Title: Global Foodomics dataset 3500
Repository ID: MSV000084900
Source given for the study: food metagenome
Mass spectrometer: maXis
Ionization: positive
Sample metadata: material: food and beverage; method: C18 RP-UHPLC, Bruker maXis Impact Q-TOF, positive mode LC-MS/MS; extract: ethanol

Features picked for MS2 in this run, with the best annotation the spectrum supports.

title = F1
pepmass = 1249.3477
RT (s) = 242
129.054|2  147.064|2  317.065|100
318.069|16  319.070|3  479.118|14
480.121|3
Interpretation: Not annotated.

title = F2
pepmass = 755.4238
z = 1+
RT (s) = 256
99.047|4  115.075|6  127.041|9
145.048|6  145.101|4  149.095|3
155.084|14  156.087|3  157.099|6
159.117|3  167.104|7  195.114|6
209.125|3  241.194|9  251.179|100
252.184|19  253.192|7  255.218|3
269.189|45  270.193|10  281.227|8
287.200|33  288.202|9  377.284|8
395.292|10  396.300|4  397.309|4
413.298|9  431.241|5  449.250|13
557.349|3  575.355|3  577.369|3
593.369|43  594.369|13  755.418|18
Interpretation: The ion is C39H63O14+. Class: Steroids and steroid derivatives. Estimated probability 0.99.

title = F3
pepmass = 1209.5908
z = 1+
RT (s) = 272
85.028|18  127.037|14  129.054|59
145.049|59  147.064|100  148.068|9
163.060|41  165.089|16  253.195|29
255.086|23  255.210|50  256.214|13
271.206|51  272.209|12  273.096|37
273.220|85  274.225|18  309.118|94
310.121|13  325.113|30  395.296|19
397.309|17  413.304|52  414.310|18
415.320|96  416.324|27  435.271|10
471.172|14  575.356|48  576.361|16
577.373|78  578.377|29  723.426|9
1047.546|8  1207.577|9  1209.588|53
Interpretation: The ion is C57H93O27+. Estimated probability 0.97.
Structure candidates, most likely first: CC1CCC2(OC1)OC1CC3C4CC=C5CC(OC6OC(CO)C(OC7OC(CO)C(O)C(OC8OC(COC9OC(CO)C(O)C(O)C9O)C(O)C(O)C8O)C7O)C(O)C6OC6OC(C)C(O)C(O)C6O)CCC5(C)C4CCC3(C)C1C2C as [M+H]+ 0.08 | CC1=C(CCC(C)COC2OC(CO)C(O)C(O)C2O)OC2CC3C4CC=C5CC(OC6OC(CO)C(OC7OC(CO)C(O)C(OC8OC(CO)C(O)C(O)C8O)C7O)C(O)C6OC6OC(C)C(O)C(O)C6O)CCC5(C)C4CCC3(C)C12 as [M+H]+ 0.07 | Trigoneoside XIIIa, CC(CCC1(O)OC2CC3C4CC=C5CC(OC6OC(CO)C(OC7OC(CO)C(O)C(OC8OC(CO)C(O)C(O)C8O)C7O)C(O)C6OC6OC(C)C(O)C(O)C6O)CCC5(C)C4CCC3(C)C2C1C)COC1OC(CO)C(O)C(O)C1O as [M+H-H2O]+ 0.05 | not listed 0.80

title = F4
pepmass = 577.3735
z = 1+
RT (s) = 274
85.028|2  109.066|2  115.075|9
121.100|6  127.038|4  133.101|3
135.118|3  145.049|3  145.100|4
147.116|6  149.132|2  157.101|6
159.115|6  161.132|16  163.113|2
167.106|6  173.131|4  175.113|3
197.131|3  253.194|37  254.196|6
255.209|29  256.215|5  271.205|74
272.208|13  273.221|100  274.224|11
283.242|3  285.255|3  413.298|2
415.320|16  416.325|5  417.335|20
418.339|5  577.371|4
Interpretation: The ion is C33H53O8+. Estimated probability 0.95.

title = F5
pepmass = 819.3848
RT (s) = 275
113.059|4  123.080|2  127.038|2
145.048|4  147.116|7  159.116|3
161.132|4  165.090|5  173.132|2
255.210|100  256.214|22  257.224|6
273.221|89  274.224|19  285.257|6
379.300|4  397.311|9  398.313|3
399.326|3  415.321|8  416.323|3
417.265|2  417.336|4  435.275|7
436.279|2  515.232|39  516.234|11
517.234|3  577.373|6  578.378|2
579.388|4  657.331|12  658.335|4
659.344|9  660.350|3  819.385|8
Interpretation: Not annotated.

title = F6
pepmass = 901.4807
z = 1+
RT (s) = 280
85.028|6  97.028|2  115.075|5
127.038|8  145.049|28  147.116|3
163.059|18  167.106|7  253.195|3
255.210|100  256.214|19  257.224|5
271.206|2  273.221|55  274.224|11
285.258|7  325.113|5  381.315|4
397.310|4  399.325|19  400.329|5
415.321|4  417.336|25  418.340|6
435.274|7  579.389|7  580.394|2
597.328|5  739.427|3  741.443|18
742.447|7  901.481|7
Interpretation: The ion is C45H73O18+. Estimated probability 1.00.
Structure candidates, most likely first: C=C(CCC1=C(C)C2C(CC3C4CCC5CC(OC6OC(CO)C(O)C(O)C6OC6OC(CO)C(O)C(O)C6O)CCC5(C)C4CCC32C)O1)COC1OC(CO)C(O)C(O)C1O as [M+H]+ 0.08 | C=C(CCC1(O)OC2CC3C4CCC5CC(OC6OC(CO)C(OC7OC(CO)C(O)C(O)C7O)C(O)C6O)CCC5(C)C4CCC3(C)C2C1C)COC1OC(CO)C(O)C(O)C1O as [M+H-H2O]+ 0.04 | not listed 0.88

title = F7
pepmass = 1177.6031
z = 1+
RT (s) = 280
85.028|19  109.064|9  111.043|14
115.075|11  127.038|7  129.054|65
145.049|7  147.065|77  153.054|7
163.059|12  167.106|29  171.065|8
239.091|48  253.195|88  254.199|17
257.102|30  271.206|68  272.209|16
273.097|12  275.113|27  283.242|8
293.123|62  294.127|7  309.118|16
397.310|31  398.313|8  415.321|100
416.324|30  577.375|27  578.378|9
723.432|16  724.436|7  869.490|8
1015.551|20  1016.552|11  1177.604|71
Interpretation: The ion is C57H93O25+. Class: Steroids and steroid derivatives. Estimated probability 0.99.
Structure candidates, most likely first: CC1=C(CCC(C)COC2OC(CO)C(O)C(O)C2O)OC2CC3C4CC=C5CC(OC6OC(CO)C(OC7OC(C)C(OC8OC(C)C(O)C(O)C8O)C(O)C7O)C(O)C6OC6OC(C)C(O)C(O)C6O)CCC5(C)C4CCC3(C)C12 as [M+H]+ 0.30 | CC1CCC2(OC1)OC1CC3C4CC=C5CC(OC6OC(CO)C(OC7OC(C)C(OC8OC(C)C(O)C(O)C8OC8OC(CO)C(O)C(O)C8O)C(O)C7O)C(O)C6OC6OC(C)C(O)C(O)C6O)CCC5(C)C4CCC3(C)C1C2C as [M+H]+ 0.16 | Dichotomin, CC(CCC1(O)OC2CC3C4CC=C5CC(OC6OC(CO)C(OC7OC(C)C(OC8OC(C)C(O)C(O)C8O)C(O)C7O)C(O)C6OC6OC(C)C(O)C(O)C6O)CCC5(C)C4CCC3(C)C2C1C)COC1OC(CO)C(O)C(O)C1O as [M+H-H2O]+ 0.05 | not listed 0.49

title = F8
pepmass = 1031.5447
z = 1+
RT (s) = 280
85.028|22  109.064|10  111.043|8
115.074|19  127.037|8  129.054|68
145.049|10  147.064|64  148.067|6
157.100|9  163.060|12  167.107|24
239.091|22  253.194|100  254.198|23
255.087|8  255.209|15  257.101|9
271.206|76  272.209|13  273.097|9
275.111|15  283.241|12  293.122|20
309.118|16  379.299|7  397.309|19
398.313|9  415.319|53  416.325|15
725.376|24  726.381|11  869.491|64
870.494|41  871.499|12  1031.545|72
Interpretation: The ion is C51H83O21+. Estimated probability 1.00.

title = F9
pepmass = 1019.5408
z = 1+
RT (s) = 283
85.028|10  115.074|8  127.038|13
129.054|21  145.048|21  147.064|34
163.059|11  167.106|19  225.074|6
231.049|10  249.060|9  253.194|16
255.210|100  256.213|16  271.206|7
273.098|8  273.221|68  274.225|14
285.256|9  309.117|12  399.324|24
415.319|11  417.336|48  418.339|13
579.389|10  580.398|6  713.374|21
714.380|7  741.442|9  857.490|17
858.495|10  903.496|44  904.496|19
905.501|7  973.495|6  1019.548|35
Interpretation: The ion is C50H83O21+. Class: Steroids and steroid derivatives. Estimated probability 0.99.

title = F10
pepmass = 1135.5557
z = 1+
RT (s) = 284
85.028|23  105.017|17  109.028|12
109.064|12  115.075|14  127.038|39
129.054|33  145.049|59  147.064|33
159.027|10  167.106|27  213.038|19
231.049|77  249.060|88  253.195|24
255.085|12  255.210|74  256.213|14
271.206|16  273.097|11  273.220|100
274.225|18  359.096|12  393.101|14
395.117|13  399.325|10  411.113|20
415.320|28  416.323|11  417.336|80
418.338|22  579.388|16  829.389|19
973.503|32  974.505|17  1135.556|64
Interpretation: Likely formula C54H86O25 ([M+H]+, ion C54H87O25+). Estimated probability 0.70.

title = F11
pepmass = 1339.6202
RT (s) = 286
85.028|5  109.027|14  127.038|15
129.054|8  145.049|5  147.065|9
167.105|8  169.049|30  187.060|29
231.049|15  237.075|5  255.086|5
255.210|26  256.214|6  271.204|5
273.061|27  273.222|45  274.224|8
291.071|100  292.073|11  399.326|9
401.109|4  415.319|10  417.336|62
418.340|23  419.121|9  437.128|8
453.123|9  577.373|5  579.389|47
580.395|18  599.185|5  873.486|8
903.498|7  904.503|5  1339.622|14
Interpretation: No confident match or formula.

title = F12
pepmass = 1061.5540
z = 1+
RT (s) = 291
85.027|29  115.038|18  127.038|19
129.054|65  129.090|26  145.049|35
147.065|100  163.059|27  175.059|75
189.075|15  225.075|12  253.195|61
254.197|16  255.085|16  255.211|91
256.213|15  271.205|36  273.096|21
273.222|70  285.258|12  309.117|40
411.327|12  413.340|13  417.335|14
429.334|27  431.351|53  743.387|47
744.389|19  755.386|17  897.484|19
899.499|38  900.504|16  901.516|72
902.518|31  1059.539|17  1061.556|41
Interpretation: The ion is C52H85O22+. Estimated probability 0.99.

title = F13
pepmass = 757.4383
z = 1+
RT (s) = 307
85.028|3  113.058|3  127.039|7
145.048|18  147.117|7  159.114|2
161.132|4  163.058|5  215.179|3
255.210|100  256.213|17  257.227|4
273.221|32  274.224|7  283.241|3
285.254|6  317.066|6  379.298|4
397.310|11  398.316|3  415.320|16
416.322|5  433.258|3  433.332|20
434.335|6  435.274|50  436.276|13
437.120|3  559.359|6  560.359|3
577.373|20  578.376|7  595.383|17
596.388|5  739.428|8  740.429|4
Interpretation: Likely formula C39H64O14 ([M+H]+, ion C39H65O14+). Class: Steroids and steroid derivatives. Estimated probability 0.92.

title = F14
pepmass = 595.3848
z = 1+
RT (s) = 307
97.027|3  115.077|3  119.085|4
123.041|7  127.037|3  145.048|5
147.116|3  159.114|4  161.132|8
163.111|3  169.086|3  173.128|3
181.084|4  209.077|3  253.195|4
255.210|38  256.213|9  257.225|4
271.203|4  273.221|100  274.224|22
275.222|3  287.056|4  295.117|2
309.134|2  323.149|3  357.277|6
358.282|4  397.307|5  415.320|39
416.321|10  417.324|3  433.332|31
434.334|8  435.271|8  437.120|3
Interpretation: Likely formula C33H54O9 ([M+H]+, ion C33H55O9+). Estimated probability 0.95.

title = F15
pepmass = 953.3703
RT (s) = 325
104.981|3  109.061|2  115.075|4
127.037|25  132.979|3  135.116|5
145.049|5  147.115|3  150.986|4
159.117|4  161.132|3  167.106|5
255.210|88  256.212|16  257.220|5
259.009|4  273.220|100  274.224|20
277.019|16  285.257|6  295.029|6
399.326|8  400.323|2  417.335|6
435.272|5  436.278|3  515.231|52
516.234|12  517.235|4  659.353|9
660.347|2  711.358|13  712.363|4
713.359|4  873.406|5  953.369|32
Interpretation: Not annotated.

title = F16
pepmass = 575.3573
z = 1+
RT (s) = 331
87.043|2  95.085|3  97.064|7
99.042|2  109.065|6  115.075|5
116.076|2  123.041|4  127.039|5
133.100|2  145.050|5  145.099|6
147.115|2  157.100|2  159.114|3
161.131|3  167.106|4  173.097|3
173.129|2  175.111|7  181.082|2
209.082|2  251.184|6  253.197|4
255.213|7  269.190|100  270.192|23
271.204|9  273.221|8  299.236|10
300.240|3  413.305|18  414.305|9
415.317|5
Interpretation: The ion is C33H51O8+. Estimated probability 1.00.
Structure candidates, most likely first: CC1=C(CCC(C)COC2OC(CO)C(O)C(O)C2O)OC2CC3C4CCC5=CC(=O)CCC5(C)C4CCC3(C)C12 as [M+H]+ 0.08 | CC(CCC1(O)OC2CC3C4CCC5=CC(=O)CCC5(C)C4CCC3(C)C2C1C)COC1OC(CO)C(O)C(O)C1O as [M+H-H2O]+ 0.04 | not listed 0.88

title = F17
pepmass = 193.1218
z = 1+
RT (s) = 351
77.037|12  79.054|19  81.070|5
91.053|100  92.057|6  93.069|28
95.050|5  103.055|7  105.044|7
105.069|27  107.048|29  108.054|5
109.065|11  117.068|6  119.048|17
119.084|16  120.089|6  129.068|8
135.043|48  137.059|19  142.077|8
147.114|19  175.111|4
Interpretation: The ion is C12H17O2+. Estimated probability 1.00.

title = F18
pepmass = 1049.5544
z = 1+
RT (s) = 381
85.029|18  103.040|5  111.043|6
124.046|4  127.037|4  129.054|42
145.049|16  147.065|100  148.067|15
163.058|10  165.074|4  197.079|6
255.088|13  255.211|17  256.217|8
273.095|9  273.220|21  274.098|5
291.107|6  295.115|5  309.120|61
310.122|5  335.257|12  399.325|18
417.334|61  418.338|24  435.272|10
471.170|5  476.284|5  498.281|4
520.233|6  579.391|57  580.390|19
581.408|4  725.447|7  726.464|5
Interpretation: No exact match. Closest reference: Zingiberen newsaponin, CC1CCC2(OC1)OC1CC3C4CC=C5CC(OC6OC(CO)C(OC7OC(CO)C(O)C(OC8OC(CO)C(O)C(O)C8O)C7O)C(O)C6OC6OC(C)C(O)C(O)C6O)CCC5(C)C4CCC3(C)C1C2C ([M+H]+ 1047.5371), shifted by +2.0157 (+H2). Formula C51H84O22, [M+H]+. Treat the relationship as a lead only.
